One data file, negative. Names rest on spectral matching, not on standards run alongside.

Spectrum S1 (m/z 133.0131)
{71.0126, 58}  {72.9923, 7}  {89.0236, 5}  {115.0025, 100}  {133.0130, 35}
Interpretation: Ion formula C4H5O5-; adduct and structure open. (p = 0.92). Retention 13.0 min. Energy setting: 30.
Peak formulas, by exact mass: 71.0126 C3H3O2- (CH2O3 lost); 72.9923 C2HO3- (C2H4O2 lost); 89.0236 C3H5O3- (CO2 lost); 115.0025 C4H3O4- (H2O lost); 133.0130 C4H5O5- precursor

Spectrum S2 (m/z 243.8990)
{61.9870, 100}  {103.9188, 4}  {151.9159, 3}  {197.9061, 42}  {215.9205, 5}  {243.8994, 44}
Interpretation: No confident match or formula. Retention 12.9 min. Energy setting: 30.

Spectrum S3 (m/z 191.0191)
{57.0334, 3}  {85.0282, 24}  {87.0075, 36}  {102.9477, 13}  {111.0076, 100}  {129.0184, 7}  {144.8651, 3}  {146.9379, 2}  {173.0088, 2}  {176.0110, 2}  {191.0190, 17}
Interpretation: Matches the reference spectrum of Citric acid. Formula C6H8O7, ion [M-H]-, structure O=C(O)CC(O)(CC(=O)O)C(=O)O. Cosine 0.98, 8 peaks. Retention 12.9 min. Energy setting: 30.
Peak formulas, by exact mass: 57.0334 C3H5O-; 85.0282 C4H5O2-; 87.0075 C3H3O3-; 111.0076 C5H3O3- (CH4O4 lost); 129.0184 C5H5O4- (CH2O3 lost); 173.0088 C6H5O6- (H2O lost); 191.0190 C6H7O7- precursor

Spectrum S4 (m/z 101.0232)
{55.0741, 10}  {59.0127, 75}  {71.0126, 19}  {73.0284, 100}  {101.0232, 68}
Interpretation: Ion formula C4H5O3-; adduct and structure open. (p = 0.91). Retention 12.9 min. Energy setting: 30.
Peak formulas, by exact mass: 59.0127 C2H3O2- (C2H2O lost); 71.0126 C3H3O2- (CH2O lost); 73.0284 C3H5O2- (CO lost); 101.0232 C4H5O3- precursor

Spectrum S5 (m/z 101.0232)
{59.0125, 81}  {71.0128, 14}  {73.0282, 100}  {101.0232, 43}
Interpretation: Ion formula C4H5O3-; adduct and structure open. (p = 0.91). Retention 12.9 min. Energy setting: 30.
Peak formulas, by exact mass: 59.0125 C2H3O2- (C2H2O lost); 71.0128 C3H3O2- (CH2O lost); 73.0282 C3H5O2- (CO lost); 101.0232 C4H5O3- precursor

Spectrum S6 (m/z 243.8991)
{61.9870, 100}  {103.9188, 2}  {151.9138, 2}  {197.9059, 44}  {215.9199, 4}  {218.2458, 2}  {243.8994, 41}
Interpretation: No annotation. Retention 13.0 min. Energy setting: 30.

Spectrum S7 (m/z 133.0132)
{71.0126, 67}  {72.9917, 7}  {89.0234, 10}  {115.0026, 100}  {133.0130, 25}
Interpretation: Ion formula C4H5O5-; adduct and structure open. (p = 0.92). Retention 12.9 min. Energy setting: 30.
Peak formulas, by exact mass: 71.0126 C3H3O2- (CH2O3 lost); 72.9917 C2HO3- (C2H4O2 lost); 89.0234 C3H5O3- (CO2 lost); 115.0026 C4H3O4- (H2O lost); 133.0130 C4H5O5- precursor

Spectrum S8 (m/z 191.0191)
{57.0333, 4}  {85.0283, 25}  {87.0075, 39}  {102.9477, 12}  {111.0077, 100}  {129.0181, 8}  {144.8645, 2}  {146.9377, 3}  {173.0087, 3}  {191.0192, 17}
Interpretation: Level 2: Citric acid | C6H8O7 | [M-H]- | O=C(O)CC(O)(CC(=O)O)C(=O)O. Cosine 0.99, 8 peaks. Retention 12.9 min. Energy setting: 30.
Peak formulas, by exact mass: 57.0333 C3H5O-; 85.0283 C4H5O2-; 87.0075 C3H3O3-; 111.0077 C5H3O3- (CH4O4 lost); 129.0181 C5H5O4- (CH2O3 lost); 173.0087 C6H5O6- (H2O lost); 191.0192 C6H7O7- precursor

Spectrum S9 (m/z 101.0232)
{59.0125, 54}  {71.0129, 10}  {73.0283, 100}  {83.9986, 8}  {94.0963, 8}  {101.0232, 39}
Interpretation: Ion formula C4H5O3-; adduct and structure open. (p = 0.91). Retention 13.0 min. Energy setting: 30.
Peak formulas, by exact mass: 59.0125 C2H3O2- (C2H2O lost); 71.0129 C3H3O2- (CH2O lost); 73.0283 C3H5O2- (CO lost); 101.0232 C4H5O3- precursor

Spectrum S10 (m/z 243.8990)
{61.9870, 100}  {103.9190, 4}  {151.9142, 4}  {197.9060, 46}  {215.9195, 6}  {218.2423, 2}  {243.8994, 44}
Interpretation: No confident match or formula. Retention 12.9 min. Energy setting: 30.

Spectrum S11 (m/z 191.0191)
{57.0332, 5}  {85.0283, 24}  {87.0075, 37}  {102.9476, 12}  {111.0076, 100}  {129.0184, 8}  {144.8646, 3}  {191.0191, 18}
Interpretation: Citric acid, C6H8O7, [M-H]-, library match (level 2). SMILES O=C(O)CC(O)(CC(=O)O)C(=O)O. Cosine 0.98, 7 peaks. Retention 13.0 min. Energy setting: 30.
Peak formulas, by exact mass: 57.0332 C3H5O-; 85.0283 C4H5O2-; 87.0075 C3H3O3-; 111.0076 C5H3O3- (CH4O4 lost); 129.0184 C5H5O4- (CH2O3 lost); 191.0191 C6H7O7- precursor

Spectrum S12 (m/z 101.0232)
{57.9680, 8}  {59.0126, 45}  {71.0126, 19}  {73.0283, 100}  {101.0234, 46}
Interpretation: Ion formula C4H5O3-; adduct and structure open. (p = 0.91). Retention 13.0 min. Energy setting: 30.
Peak formulas, by exact mass: 59.0126 C2H3O2- (C2H2O lost); 71.0126 C3H3O2- (CH2O lost); 73.0283 C3H5O2- (CO lost); 101.0234 C4H5O3- precursor

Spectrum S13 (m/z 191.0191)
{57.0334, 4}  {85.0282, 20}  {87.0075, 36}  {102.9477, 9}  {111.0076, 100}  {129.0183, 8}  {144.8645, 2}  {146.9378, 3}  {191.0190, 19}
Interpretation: C6H8O7, seen as [M-H]-. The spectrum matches Citric acid, C(C(=O)O)C(O)(CC(=O)O)C(=O)O (MSI level 2). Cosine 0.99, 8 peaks. Retention 13.0 min. Energy setting: 30.
Peak formulas, by exact mass: 57.0334 C3H5O-; 85.0282 C4H5O2-; 87.0075 C3H3O3-; 111.0076 C5H3O3- (CH4O4 lost); 129.0183 C5H5O4- (CH2O3 lost); 191.0190 C6H7O7- precursor

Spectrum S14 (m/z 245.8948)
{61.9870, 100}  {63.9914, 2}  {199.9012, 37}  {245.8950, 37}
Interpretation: Unknown. Retention 13.1 min. Energy setting: 30.

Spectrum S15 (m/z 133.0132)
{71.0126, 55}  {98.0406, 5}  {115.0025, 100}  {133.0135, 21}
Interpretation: Ion formula C4H5O5-; adduct and structure open. (p = 0.92). Retention 12.9 min. Energy setting: 30.
Peak formulas, by exact mass: 71.0126 C3H3O2- (CH2O3 lost); 115.0025 C4H3O4- (H2O lost); 133.0135 C4H5O5- precursor

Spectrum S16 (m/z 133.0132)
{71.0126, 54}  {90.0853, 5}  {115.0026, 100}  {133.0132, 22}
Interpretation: Ion formula C4H5O5-; adduct and structure open. (p = 0.92). Retention 13.0 min. Energy setting: 30.
Peak formulas, by exact mass: 71.0126 C3H3O2- (CH2O3 lost); 115.0026 C4H3O4- (H2O lost); 133.0132 C4H5O5- precursor

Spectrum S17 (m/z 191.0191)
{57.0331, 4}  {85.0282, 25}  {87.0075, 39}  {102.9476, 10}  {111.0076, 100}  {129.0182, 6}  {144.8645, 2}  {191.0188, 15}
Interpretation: C6H8O7, seen as [M-H]-. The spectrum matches Citric acid, O=C(O)CC(O)(CC(=O)O)C(=O)O (MSI level 2). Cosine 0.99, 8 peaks. Retention 13.1 min. Energy setting: 30.
Peak formulas, by exact mass: 57.0331 C3H5O-; 85.0282 C4H5O2-; 87.0075 C3H3O3-; 111.0076 C5H3O3- (CH4O4 lost); 129.0182 C5H5O4- (CH2O3 lost); 191.0188 C6H7O7- precursor

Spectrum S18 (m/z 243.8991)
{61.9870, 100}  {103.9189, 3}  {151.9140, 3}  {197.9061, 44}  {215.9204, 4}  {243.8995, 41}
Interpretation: No annotation. Retention 13.0 min. Energy setting: 30.

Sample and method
Species: Arabidopsis thaliana
Acquired on: Thermo Q Exactive HF hybrid Orbitrap
Method: HILIC amide, negative mode
Material: plant tissue
Title: Arabidopsis Nit1 knockout metabolomics
